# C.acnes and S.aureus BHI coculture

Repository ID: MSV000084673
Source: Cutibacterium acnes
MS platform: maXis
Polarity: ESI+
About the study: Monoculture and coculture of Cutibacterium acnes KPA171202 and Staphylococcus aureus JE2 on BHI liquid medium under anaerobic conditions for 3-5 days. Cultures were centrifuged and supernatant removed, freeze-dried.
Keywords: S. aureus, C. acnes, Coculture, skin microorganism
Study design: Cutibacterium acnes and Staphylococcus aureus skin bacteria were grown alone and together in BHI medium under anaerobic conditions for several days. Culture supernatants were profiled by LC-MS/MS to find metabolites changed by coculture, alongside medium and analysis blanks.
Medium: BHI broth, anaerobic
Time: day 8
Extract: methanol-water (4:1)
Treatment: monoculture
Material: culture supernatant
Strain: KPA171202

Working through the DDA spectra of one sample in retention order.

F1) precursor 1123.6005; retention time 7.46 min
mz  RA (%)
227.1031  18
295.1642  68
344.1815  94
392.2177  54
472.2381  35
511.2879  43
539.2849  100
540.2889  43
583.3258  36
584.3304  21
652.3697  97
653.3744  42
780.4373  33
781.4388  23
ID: Not annotated.

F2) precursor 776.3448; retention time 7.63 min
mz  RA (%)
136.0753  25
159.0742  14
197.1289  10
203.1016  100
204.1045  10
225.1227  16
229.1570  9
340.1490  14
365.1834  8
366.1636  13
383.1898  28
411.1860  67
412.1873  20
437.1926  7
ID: C35H50N7O13+; most likely C35H49N7O13 as [M+H]+. No structure assigned. Class: Polypeptides. (p = 0.92).
Possible structures for C35H49N7O13 [M+H]+ (probability): CC(C)CC(NC(=O)C1CCC(=O)N1)C(=O)NC(CC(=O)O)C(=O)NC(C)C(=O)NC(Cc1ccc(O)cc1)C(=O)N1CCCC1C(=O)NC(CO)C(=O)O (in silico): 10% | other: 90%
Peak formulas, by exact mass: 136.0753 = C8H10NO+ | 203.1016 = C8H15N2O4+ | 225.1227 = C11H17N2O3+ | 229.1570 = C16H21O+ | 365.1834 = C22H25N2O3+ | 366.1636 = C17H24N3O6+

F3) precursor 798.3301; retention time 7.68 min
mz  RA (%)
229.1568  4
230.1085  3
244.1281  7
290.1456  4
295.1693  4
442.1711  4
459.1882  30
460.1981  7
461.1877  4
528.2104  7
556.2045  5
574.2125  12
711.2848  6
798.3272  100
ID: Not annotated.

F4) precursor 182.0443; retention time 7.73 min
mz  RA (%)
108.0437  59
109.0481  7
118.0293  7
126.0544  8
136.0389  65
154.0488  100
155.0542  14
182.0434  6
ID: C8H8NO4+; most likely C8H7NO4 as [M+H]+. No structure assigned. (p = 0.94).
Peak formulas, by exact mass: 108.0437 = C6H6NO+ (C2H2O3 lost) | 126.0544 = C6H8NO2+ (C2O2 lost) | 136.0389 = C7H6NO2+ (CH2O2 lost) | 154.0488 = C7H8NO3+ (CO lost) | 182.0434 = C8H8NO4+ (precursor)

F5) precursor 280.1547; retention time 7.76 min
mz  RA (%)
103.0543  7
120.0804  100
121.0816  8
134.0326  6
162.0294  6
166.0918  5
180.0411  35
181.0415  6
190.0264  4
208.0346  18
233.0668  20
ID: Ion formula C15H22NO4+; adduct and structure open. Class: Carboxylic acids and derivatives. (p = 0.95).
Peak formulas, by exact mass: 103.0543 = C8H7+ | 120.0804 = C8H10N+ | 180.0411 = C9H8O4+•

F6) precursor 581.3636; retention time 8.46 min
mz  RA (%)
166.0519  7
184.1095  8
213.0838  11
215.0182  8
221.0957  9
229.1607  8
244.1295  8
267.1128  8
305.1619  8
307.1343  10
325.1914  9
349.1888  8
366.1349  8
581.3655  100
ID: No confident match or formula.

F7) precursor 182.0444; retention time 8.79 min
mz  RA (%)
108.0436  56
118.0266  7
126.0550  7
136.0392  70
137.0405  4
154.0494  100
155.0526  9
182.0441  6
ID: C8H8NO4+; most likely C8H7NO4 as [M+H]+. No structure assigned. (p = 0.94).
Peak formulas, by exact mass: 108.0436 = C6H6NO+ (C2H2O3 lost) | 126.0550 = C6H8NO2+ (C2O2 lost) | 136.0392 = C7H6NO2+ (CH2O2 lost) | 154.0494 = C7H8NO3+ (CO lost) | 182.0441 = C8H8NO4+ (precursor)

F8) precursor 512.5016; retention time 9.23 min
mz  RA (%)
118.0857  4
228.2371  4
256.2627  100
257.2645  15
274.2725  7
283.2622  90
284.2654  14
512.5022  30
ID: Ion formula C32H66NO3+; adduct and structure open. Class: Fatty Acyls. (p = 0.94).
Peak formulas, by exact mass: 118.0857 = C5H12NO2+ | 256.2627 = C16H34NO+ | 274.2725 = C16H36NO2+ | 283.2622 = C18H35O2+ | 512.5022 = C32H66NO3+ (precursor)

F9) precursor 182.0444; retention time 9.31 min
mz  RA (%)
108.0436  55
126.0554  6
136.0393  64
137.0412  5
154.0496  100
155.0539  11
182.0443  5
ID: C8H8NO4+; most likely C8H7NO4 as [M+H]+. No structure assigned. (p = 0.94).
Peak formulas, by exact mass: 108.0436 = C6H6NO+ (C2H2O3 lost) | 126.0554 = C6H8NO2+ (C2O2 lost) | 136.0393 = C7H6NO2+ (CH2O2 lost) | 154.0496 = C7H8NO3+ (CO lost) | 182.0443 = C8H8NO4+ (precursor)

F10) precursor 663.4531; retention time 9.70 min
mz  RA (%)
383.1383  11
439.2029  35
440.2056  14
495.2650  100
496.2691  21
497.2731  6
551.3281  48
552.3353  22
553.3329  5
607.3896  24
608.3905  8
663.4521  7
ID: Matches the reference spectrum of Tris(2,4-di-tert-butylphenyl)phosphate. Formula C42H63O4P, ion [M+H]+, structure CC(C)(C)c1ccc(OP(=O)(Oc2ccc(C(C)(C)C)cc2C(C)(C)C)Oc2ccc(C(C)(C)C)cc2C(C)(C)C)c(C(C)(C)C)c1. Belongs to Organic phosphoric acids and derivatives.
Peak formulas, by exact mass: 383.1383 = C22H24O4P+ | 439.2029 = C26H32O4P+ | 495.2650 = C30H40O4P+ | 551.3281 = C34H48O4P+ | 552.3353 = C34H49O4P+• | 607.3896 = C38H56O4P+ (C4H8 lost)

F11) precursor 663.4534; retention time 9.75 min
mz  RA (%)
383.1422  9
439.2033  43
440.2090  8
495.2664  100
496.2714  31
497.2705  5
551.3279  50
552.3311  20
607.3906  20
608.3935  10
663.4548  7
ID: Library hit: Tris(2,4-di-tert-butylphenyl)phosphate; C42H63O4P; [M+H]+; CC(C)(C)c1ccc(OP(=O)(Oc2ccc(C(C)(C)C)cc2C(C)(C)C)Oc2ccc(C(C)(C)C)cc2C(C)(C)C)c(C(C)(C)C)c1. Belongs to Organic acids and derivatives / Organic phosphoric acids and derivatives.
Peak formulas, by exact mass: 551.3279 = C34H48O4P+ | 607.3906 = C38H56O4P+ (C4H8 lost) | 663.4548 = C42H64O4P+ (precursor)

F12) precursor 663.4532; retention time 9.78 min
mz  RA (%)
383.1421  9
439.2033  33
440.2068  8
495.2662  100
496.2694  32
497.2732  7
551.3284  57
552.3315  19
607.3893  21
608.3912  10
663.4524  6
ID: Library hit: Tris(2,4-di-tert-butylphenyl)phosphate; C42H63O4P; [M+H]+; CC(C)(C)c1ccc(OP(=O)(Oc2ccc(C(C)(C)C)cc2C(C)(C)C)Oc2ccc(C(C)(C)C)cc2C(C)(C)C)c(C(C)(C)C)c1. Belongs to Organic phosphoric acids and derivatives.
Peak formulas, by exact mass: 551.3284 = C34H48O4P+ | 607.3893 = C38H56O4P+ (C4H8 lost) | 663.4524 = C42H64O4P+ (precursor)

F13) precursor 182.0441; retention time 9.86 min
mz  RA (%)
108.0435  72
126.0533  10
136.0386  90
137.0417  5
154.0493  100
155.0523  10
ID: C8H8NO4+; most likely C8H7NO4 as [M+H]+. No structure assigned. (p = 0.94).
Peak formulas, by exact mass: 108.0435 = C6H6NO+ (C2H2O3 lost) | 136.0386 = C7H6NO2+ (CH2O2 lost) | 154.0493 = C7H8NO3+ (CO lost)

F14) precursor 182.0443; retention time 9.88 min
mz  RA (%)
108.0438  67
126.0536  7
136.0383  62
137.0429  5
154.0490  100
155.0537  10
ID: C8H8NO4+; most likely C8H7NO4 as [M+H]+. No structure assigned. (p = 0.94).
Peak formulas, by exact mass: 108.0438 = C6H6NO+ (C2H2O3 lost) | 126.0536 = C6H8NO2+ (C2O2 lost) | 136.0383 = C7H6NO2+ (CH2O2 lost) | 154.0490 = C7H8NO3+ (CO lost)

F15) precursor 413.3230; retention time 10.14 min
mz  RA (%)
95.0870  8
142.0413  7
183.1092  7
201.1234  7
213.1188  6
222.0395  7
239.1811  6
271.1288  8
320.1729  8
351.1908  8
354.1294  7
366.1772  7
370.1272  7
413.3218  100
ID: No annotation.

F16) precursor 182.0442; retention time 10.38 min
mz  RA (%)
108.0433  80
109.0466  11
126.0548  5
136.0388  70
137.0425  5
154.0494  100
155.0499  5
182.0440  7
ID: C8H8NO4+; most likely C8H7NO4 as [M+H]+. No structure assigned. (p = 0.94).
Peak formulas, by exact mass: 108.0433 = C6H6NO+ (C2H2O3 lost) | 126.0548 = C6H8NO2+ (C2O2 lost) | 136.0388 = C7H6NO2+ (CH2O2 lost) | 154.0494 = C7H8NO3+ (CO lost) | 182.0440 = C8H8NO4+ (precursor)

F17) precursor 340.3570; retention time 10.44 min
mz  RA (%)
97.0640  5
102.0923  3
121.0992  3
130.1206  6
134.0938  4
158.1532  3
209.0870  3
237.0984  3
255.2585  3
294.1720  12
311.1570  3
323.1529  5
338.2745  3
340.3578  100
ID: No confident match or formula.

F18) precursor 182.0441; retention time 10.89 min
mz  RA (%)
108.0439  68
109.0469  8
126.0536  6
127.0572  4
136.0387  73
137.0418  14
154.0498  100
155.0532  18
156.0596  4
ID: C8H8NO4+; most likely C8H7NO4 as [M+H]+. No structure assigned. (p = 0.94).
Peak formulas, by exact mass: 108.0439 = C6H6NO+ (C2H2O3 lost) | 126.0536 = C6H8NO2+ (C2O2 lost) | 136.0387 = C7H6NO2+ (CH2O2 lost) | 154.0498 = C7H8NO3+ (CO lost)
